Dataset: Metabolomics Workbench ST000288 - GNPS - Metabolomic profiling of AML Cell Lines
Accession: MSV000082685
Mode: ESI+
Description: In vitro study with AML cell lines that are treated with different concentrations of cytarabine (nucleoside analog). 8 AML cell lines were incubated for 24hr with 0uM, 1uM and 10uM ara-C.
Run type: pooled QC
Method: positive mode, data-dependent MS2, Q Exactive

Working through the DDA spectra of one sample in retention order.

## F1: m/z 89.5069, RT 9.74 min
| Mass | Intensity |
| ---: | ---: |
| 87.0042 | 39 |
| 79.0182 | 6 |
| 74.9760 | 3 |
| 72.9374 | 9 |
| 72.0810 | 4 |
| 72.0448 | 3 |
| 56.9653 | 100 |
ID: No annotation.

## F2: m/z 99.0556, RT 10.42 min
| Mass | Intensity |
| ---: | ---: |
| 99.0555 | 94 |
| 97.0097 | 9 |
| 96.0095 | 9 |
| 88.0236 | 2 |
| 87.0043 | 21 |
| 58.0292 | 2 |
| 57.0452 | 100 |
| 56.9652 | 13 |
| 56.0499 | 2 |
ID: Ion C4H7N2O+, likely [M+H]+ of C4H6N2O; structure open.
Chance of each structure for C4H6N2O [M+H]+: 3,5-dimethyl-1,2,4-oxadiazole, Cc1noc(C)n1: 11% | not listed: 89%
Peak assignments: m/z 99.0555 C4H7N2O+ (precursor) | m/z 57.0452 C2H5N2+

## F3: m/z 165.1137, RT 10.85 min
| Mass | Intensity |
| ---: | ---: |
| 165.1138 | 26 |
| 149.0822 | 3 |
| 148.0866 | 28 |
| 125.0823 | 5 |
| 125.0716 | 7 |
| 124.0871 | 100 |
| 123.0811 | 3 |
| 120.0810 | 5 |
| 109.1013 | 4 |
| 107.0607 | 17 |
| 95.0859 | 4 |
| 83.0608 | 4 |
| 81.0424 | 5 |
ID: The ion is C8H13N4+.
Peak assignments: m/z 165.1138 C8H13N4+ (precursor) | m/z 148.0866 C8H10N3+ | m/z 125.0823 C5H9N4+ | m/z 124.0871 C6H10N3+ | m/z 107.0607 C6H7N2+ | m/z 83.0608 C4H7N2+

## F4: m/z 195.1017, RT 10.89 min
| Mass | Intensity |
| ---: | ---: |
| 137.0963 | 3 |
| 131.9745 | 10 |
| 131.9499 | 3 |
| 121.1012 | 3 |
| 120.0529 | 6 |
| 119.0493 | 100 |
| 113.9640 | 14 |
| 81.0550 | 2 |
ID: The ion is C11H15O3+.
Peak assignments: m/z 119.0493 C8H7O+

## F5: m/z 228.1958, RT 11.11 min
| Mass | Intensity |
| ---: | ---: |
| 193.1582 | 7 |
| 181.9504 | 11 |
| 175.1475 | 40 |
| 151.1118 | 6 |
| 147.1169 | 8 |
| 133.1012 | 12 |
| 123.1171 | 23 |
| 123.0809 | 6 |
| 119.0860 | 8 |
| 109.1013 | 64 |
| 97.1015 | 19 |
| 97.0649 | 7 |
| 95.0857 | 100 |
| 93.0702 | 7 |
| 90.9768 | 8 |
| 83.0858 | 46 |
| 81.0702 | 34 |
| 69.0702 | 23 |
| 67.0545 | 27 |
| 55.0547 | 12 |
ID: The ion is C13H26NO2+.
Peak assignments: m/z 193.1582 C13H21O+ | m/z 151.1118 C10H15O+ | m/z 147.1169 C11H15+ | m/z 133.1012 C10H13+ | m/z 123.1171 C9H15+ | m/z 123.0809 C8H11O+ | m/z 119.0860 C9H11+ | m/z 109.1013 C8H13+ | m/z 97.1015 C7H13+ | m/z 97.0649 C6H9O+ | m/z 95.0857 C7H11+ | m/z 93.0702 C7H9+ | m/z 83.0858 C6H11+ | m/z 81.0702 C6H9+ | m/z 69.0702 C5H9+ | m/z 67.0545 C5H7+ | m/z 55.0547 C4H7+

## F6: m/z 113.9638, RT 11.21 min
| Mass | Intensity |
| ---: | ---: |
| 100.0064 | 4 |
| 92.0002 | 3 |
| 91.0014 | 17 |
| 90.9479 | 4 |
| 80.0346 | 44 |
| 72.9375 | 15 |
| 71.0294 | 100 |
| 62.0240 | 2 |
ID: No confident match or formula.

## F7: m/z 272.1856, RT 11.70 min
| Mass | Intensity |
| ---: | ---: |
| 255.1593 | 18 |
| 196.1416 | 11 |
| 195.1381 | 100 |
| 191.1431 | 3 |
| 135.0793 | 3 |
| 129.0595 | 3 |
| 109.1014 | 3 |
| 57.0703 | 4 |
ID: The ion is C14H26NO4+.
Peak assignments: m/z 255.1593 C14H23O4+ | m/z 195.1381 C12H19O2+

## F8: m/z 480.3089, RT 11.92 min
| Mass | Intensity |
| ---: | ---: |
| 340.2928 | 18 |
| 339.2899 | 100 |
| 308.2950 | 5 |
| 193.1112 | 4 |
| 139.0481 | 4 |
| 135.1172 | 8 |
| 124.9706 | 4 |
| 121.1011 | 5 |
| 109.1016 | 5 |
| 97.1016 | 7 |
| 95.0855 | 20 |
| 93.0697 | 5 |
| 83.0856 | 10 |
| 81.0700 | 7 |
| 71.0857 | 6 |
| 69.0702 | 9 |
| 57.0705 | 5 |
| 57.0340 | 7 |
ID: Lipid: LPE 18:1 (C23H46NO7P, [M+H]+).
Peak assignments: m/z 339.2899 C21H39O3+ | m/z 308.2950 C20H38NO+ | m/z 135.1172 C10H15+ | m/z 121.1011 C9H13+ | m/z 109.1016 C8H13+ | m/z 97.1016 C7H13+ | m/z 95.0855 C7H11+ | m/z 93.0697 C7H9+ | m/z 83.0856 C6H11+ | m/z 81.0700 C6H9+ | m/z 71.0857 C5H11+ | m/z 69.0702 C5H9+ | m/z 57.0705 C4H9+ | m/z 57.0340 C3H5O+

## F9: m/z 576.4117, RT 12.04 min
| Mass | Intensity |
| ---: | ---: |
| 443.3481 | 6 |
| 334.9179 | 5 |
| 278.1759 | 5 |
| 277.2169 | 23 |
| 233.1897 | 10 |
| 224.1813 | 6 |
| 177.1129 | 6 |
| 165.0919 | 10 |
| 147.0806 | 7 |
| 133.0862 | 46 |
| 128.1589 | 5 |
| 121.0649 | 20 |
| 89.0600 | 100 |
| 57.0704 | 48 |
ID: Ion C30H58NO9+, likely [M+NH4]+ of C30H54O9; structure open. Class: Benzene and substituted derivatives.
Chance of each structure for C30H54O9 [M+NH4]+: Anapoe-X-114, CC(C)(C)CC(C)(C)c1ccc(OCCOCCOCCOCCOCCOCCOCCOCCO)cc1: 59% | not listed: 41%
Peak assignments: m/z 278.1759 C16H24NO3+ | m/z 277.2169 C18H29O2+ | m/z 233.1897 C16H25O+ | m/z 177.1129 C8H17O4+ | m/z 165.0919 C10H13O2+ | m/z 147.0806 C10H11O+ | m/z 133.0862 C6H13O3+ | m/z 121.0649 C8H9O+ | m/z 89.0600 C4H9O2+ | m/z 57.0704 C4H9+

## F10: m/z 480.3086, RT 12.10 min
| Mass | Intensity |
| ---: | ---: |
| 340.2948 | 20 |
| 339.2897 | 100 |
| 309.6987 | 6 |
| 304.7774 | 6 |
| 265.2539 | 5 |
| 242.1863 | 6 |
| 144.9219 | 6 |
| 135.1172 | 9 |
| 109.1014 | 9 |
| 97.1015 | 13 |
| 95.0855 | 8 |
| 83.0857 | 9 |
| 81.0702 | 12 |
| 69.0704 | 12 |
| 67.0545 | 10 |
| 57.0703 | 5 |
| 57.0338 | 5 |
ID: LPE 18:1, C23H46NO7P, [M+H]+; lysophosphatidylethanolamine by its class-specific fragments.
Peak assignments: m/z 339.2897 C21H39O3+ | m/z 265.2539 C18H33O+ | m/z 135.1172 C10H15+ | m/z 109.1014 C8H13+ | m/z 97.1015 C7H13+ | m/z 95.0855 C7H11+ | m/z 83.0857 C6H11+ | m/z 81.0702 C6H9+ | m/z 69.0704 C5H9+ | m/z 67.0545 C5H7+ | m/z 57.0703 C4H9+ | m/z 57.0338 C3H5O+

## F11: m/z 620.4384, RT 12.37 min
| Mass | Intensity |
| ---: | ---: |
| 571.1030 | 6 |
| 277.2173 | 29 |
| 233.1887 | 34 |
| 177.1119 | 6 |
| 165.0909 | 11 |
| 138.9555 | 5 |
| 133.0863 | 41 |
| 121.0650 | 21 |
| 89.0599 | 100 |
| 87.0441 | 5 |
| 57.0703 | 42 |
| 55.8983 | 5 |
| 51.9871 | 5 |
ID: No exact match. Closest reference: Nonoxynol-9, CCCCCCCCCc1ccc(OCCOCCOCCOCCOCCOCCOCCOCCOCCO)cc1 ([M+NH4]+ 634.4525), shifted by -14.0157 (-CH2). Ion C32H62NO10+, neutral C32H58O10. The formula is firmer than the structure.
Peak assignments: m/z 277.2173 C18H29O2+ | m/z 177.1119 C8H17O4+ | m/z 165.0909 C10H13O2+ | m/z 133.0863 C6H13O3+ | m/z 121.0650 C8H9O+ | m/z 89.0599 C4H9O2+ | m/z 87.0441 C4H7O2+ | m/z 57.0703 C4H9+

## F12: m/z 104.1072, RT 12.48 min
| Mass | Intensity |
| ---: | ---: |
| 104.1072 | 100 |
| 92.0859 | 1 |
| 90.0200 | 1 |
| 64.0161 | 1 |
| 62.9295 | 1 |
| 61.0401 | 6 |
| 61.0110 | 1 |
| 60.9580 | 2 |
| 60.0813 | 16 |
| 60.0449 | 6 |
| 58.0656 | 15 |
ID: The ion is C5H14NO+. Class: Organonitrogen compounds. Possibly formed in the source.
Peak assignments: m/z 104.1072 C5H14NO+ (precursor) | m/z 60.0813 C3H10N+ | m/z 60.0449 C2H6NO+ | m/z 58.0656 C3H8N+
